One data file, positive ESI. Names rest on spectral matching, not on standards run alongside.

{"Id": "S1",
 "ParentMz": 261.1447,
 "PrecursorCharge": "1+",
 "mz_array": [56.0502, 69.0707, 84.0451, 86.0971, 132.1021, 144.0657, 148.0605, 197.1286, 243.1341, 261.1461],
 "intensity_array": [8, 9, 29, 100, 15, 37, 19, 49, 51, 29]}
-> Likely formula C11H20N2O5 ([M+H]+, ion C11H21N2O5+). Estimated probability 0.95. RT = 9.3 min.
Chance of each structure for C11H20N2O5 [M+H]+: glutamylisoleucine, CCC(C)C(NC(=O)C(N)CCC(=O)O)C(=O)O (43%); Glu-Leu, CC(C)CC(NC(=O)C(N)CCC(=O)O)C(=O)O (3%); gamma-Glu-Ile, CCC(C)C(NC(=O)CCC(N)C(=O)O)C(=O)O (3%); not listed (51%)
Fragment ions: 261.1461 precursor; 243.1341 C11H19N2O4+ loss of H2O; 197.1286 C10H17N2O2+ loss of CH2O2 + H2O; 148.0605 C5H10NO4+; 144.0657 C6H10NO3+; 132.1021 C6H14NO2+; 86.0971 C5H12N+; 84.0451 C4H6NO+; 69.0707 C5H9+; 56.0502 C3H6N+

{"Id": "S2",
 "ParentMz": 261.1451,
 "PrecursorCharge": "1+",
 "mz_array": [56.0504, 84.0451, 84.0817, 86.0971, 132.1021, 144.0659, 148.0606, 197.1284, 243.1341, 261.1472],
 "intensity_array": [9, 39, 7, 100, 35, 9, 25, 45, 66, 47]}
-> Likely formula C11H20N2O5 ([M+H]+, ion C11H21N2O5+). Estimated probability 0.96. RT = 9.0 min.
Chance of each structure for C11H20N2O5 [M+H]+: Glu-Leu, CC(C)CC(NC(=O)C(N)CCC(=O)O)C(=O)O (19%); glutamylisoleucine, CCC(C)C(NC(=O)C(N)CCC(=O)O)C(=O)O (10%); not listed (71%)
Fragment ions: 261.1472 precursor; 243.1341 C11H19N2O4+ loss of H2O; 197.1284 C10H17N2O2+ loss of CH2O2 + H2O; 148.0606 C5H10NO4+; 144.0659 C6H10NO3+; 132.1021 C6H14NO2+; 86.0971 C5H12N+; 84.0817 C5H10N+; 84.0451 C4H6NO+; 56.0504 C3H6N+

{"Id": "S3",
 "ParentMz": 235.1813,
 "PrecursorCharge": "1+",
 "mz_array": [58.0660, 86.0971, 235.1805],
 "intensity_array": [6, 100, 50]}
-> Likely formula C14H22N2O ([M+H]+, ion C14H23N2O+). Estimated probability 0.99. RT = 9.3 min.
Fragment ions: 235.1805 precursor; 86.0971 C5H12N+; 58.0660 C3H8N+

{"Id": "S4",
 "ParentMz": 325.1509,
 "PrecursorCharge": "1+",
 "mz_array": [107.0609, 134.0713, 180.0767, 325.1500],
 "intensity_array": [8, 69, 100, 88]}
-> Likely formula C14H20N4O5 ([M+H]+, ion C14H21N4O5+). Likely class: Carboxylic acids and derivatives. Estimated probability 0.93. RT = 8.8 min.
Fragment ions: 325.1500 precursor; 180.0767 C8H10N3O2+; 134.0713 C7H8N3+; 107.0609 C6H7N2+

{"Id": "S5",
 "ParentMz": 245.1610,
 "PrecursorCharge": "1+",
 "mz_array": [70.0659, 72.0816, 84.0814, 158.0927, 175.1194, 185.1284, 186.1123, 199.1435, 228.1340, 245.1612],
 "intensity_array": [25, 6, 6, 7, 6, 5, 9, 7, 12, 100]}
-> [M+H]+ of C10H20N4O3. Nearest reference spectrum C4:0 N-Acyl Arginine, CCCC(=O)NC(CCCN=C(N)N)C(=O)O; the fit is partial, so an isomer is as likely. RT = 8.8 min.
Fragment ions: 245.1612 precursor; 228.1340 C10H18N3O3+ loss of NH3; 186.1123 C9H16NO3+ loss of CH5N3; 185.1284 C9H17N2O2+ loss of CH4N2O; 175.1194 C6H15N4O2+ loss of C4H6O; 158.0927 C6H12N3O2+ loss of C4H9NO; 72.0816 C4H10N+; 70.0659 C4H8N+

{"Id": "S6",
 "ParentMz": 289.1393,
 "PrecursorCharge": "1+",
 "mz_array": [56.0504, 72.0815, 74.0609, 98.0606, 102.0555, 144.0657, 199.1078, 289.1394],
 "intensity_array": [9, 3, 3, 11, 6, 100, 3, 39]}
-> Likely formula C12H20N2O6 ([M+H]+, ion C12H21N2O6+). Estimated probability 0.99. RT = 8.3 min.
Fragment ions: 289.1394 precursor; 144.0657 C6H10NO3+; 102.0555 C4H8NO2+; 98.0606 C5H8NO+; 56.0504 C3H6N+

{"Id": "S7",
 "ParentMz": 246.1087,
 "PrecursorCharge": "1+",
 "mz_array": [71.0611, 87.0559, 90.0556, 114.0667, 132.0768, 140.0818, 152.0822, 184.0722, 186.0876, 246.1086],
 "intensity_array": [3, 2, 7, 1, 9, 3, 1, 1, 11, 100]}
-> Ion formula probably C9H16N3O5+. Estimated probability 0.54. RT = 9.0 min.
Chance of each structure for C9H15N3O5 [M+H]+: CN(CC(=O)O)C(=N)NCCCC(=O)C(=O)O (in silico) (18%); not listed (82%)
Fragment ions: 246.1086 precursor; 186.0876 C7H12N3O3+ loss of C2H4O2; 184.0722 C7H10N3O3+ loss of C2H6O2; 152.0822 C7H10N3O+ loss of C2H6O4; 140.0818 C6H10N3O+; 132.0768 C4H10N3O2+; 114.0667 C4H8N3O+; 90.0556 C3H8NO2+; 87.0559 C3H7N2O+; 71.0611 C3H7N2+

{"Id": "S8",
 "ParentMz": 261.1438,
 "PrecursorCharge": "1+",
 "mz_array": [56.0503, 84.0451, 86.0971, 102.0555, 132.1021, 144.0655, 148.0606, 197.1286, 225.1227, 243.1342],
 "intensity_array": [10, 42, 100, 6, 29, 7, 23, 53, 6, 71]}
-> Likely formula C11H20N2O5 ([M+H]+, ion C11H21N2O5+). Estimated probability 0.96. RT = 9.1 min.
Chance of each structure for C11H20N2O5 [M+H]+: glutamylisoleucine, CCC(C)C(NC(=O)C(N)CCC(=O)O)C(=O)O (43%); Glu-Leu, CC(C)CC(NC(=O)C(N)CCC(=O)O)C(=O)O (3%); gamma-Glu-Ile, CCC(C)C(NC(=O)CCC(N)C(=O)O)C(=O)O (3%); not listed (51%)
Fragment ions: 243.1342 C11H19N2O4+ loss of H2O; 197.1286 C10H17N2O2+ loss of CH2O2 + H2O; 148.0606 C5H10NO4+; 144.0655 C6H10NO3+; 132.1021 C6H14NO2+; 102.0555 C4H8NO2+; 86.0971 C5H12N+; 84.0451 C4H6NO+; 56.0503 C3H6N+

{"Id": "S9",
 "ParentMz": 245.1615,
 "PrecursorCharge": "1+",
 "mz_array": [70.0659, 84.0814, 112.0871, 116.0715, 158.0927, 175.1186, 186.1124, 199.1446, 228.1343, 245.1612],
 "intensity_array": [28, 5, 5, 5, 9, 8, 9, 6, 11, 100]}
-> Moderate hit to C4:0 N-Acyl Arginine, CCCC(=O)NC(CCCN=C(N)N)C(=O)O; C10H20N4O3 as [M+H]+. The formula is firmer than the structure. RT = 9.0 min.
Fragment ions: 245.1612 precursor; 228.1343 C10H18N3O3+ loss of NH3; 186.1124 C9H16NO3+ loss of CH5N3; 175.1186 C6H15N4O2+ loss of C4H6O; 158.0927 C6H12N3O2+ loss of C4H9NO; 116.0715 C5H10NO2+; 112.0871 C5H10N3+; 70.0659 C4H8N+

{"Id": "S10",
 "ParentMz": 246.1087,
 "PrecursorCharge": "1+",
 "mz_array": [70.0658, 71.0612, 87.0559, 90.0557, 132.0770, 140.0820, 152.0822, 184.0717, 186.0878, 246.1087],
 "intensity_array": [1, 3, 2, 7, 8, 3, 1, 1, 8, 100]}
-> Ion formula probably C9H16N3O5+. Estimated probability 0.54. RT = 9.0 min.
Chance of each structure for C9H15N3O5 [M+H]+: CN(CC(=O)O)C(=N)NCCCC(=O)C(=O)O (in silico) (18%); not listed (82%)
Fragment ions: 246.1087 precursor; 186.0878 C7H12N3O3+ loss of C2H4O2; 184.0717 C7H10N3O3+ loss of C2H6O2; 152.0822 C7H10N3O+ loss of C2H6O4; 140.0820 C6H10N3O+; 132.0770 C4H10N3O2+; 90.0557 C3H8NO2+; 87.0559 C3H7N2O+; 71.0612 C3H7N2+; 70.0658 C4H8N+

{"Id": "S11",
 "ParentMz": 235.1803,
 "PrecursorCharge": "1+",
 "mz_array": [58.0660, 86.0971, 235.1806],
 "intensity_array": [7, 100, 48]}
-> Likely formula C14H22N2O ([M+H]+, ion C14H23N2O+). Estimated probability 0.99. RT = 9.1 min.
Fragment ions: 235.1806 precursor; 86.0971 C5H12N+; 58.0660 C3H8N+

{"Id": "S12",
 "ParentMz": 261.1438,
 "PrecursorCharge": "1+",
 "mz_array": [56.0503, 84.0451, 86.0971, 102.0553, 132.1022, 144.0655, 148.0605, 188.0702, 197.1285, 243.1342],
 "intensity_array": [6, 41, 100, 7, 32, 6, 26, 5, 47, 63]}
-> Likely formula C11H20N2O5 ([M+H]+, ion C11H21N2O5+). Likely class: Carboxylic acids and derivatives. Estimated probability 0.96. RT = 9.1 min.
Chance of each structure for C11H20N2O5 [M+H]+: glutamylisoleucine, CCC(C)C(NC(=O)C(N)CCC(=O)O)C(=O)O (43%); Glu-Leu, CC(C)CC(NC(=O)C(N)CCC(=O)O)C(=O)O (3%); gamma-Glu-Ile, CCC(C)C(NC(=O)CCC(N)C(=O)O)C(=O)O (3%); not listed (51%)
Fragment ions: 243.1342 C11H19N2O4+ loss of H2O; 197.1285 C10H17N2O2+ loss of CH2O2 + H2O; 148.0605 C5H10NO4+; 144.0655 C6H10NO3+; 132.1022 C6H14NO2+; 102.0553 C4H8NO2+; 86.0971 C5H12N+; 84.0451 C4H6NO+; 56.0503 C3H6N+

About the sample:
Sample origin: Homo sapiens
Mass spectrometer: Thermo Q Exactive HF hybrid Orbitrap
Run details: clinical group: not peanut allergic (tolerant); material: feces; time: infancy; chromatography: HILIC; SeQuant ZIC-pHILIC (150 x 2.1 mm,5um); allergic infant: Tolerant infant
Title: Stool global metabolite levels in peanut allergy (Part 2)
